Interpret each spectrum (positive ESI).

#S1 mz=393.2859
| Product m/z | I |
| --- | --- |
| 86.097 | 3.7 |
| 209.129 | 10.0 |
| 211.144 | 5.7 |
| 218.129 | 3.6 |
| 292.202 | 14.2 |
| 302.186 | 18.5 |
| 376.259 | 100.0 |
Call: The ion is C21H37N4O3+. Class: Benzene and substituted derivatives. tR 10.5 min.

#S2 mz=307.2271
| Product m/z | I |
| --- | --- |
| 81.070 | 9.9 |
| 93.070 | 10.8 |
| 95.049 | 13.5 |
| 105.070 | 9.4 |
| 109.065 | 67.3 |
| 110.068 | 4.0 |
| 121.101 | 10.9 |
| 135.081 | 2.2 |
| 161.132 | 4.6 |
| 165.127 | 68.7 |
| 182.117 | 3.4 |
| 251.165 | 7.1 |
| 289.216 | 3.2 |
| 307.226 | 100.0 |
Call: The ion is C19H31O3+. tR 12.5 min.

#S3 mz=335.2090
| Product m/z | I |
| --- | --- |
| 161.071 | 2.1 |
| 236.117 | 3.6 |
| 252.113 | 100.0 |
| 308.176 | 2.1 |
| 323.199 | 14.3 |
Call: No confident match or formula. tR 13.1 min.

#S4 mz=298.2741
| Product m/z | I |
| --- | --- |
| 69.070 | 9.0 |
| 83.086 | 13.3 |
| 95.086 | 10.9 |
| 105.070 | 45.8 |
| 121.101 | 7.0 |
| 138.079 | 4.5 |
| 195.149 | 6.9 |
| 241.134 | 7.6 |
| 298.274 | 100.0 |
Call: The ion is C18H36NO2+. tR 13.5 min.

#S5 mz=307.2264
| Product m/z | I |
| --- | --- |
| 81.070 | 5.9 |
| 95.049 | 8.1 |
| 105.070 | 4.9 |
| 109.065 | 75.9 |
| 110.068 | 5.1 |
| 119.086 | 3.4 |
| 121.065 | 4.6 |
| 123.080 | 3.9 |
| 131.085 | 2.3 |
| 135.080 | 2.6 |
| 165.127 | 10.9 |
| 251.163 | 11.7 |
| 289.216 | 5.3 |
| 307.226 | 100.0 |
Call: The ion is C19H31O3+. tR 14.5 min.

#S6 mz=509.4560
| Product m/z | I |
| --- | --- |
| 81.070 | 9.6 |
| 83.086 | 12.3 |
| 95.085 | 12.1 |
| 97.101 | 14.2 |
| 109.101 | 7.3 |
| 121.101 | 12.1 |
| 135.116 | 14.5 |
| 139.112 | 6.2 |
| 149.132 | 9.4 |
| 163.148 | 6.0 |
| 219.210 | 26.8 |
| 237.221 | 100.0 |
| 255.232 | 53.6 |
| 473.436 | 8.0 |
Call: The ion is C32H61O4+. tR 15.6 min.

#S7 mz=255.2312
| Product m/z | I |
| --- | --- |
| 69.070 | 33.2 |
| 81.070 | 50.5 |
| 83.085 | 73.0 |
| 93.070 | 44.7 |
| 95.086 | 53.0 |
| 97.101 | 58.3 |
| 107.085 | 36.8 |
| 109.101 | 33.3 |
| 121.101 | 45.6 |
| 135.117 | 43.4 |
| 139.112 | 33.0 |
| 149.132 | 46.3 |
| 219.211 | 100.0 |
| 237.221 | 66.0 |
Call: The ion is C16H31O2+. tR 15.6 min.

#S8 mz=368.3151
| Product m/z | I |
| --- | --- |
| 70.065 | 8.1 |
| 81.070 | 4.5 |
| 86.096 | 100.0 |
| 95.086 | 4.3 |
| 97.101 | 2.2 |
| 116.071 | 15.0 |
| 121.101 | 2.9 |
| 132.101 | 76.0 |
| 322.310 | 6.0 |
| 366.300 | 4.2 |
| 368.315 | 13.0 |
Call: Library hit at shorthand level: FA 16:1 amide of leucine | C22H41NO3 | [M+H]+. (N-acyl amide). tR 15.6 min.

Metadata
Source: Pseudoalteromonas
Instrument: impact II
Study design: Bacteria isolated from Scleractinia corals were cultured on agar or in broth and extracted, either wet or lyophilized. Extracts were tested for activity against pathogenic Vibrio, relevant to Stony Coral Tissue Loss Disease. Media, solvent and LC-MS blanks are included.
Strain: DL2-2.2
Medium: agar
Extract: Wet
Data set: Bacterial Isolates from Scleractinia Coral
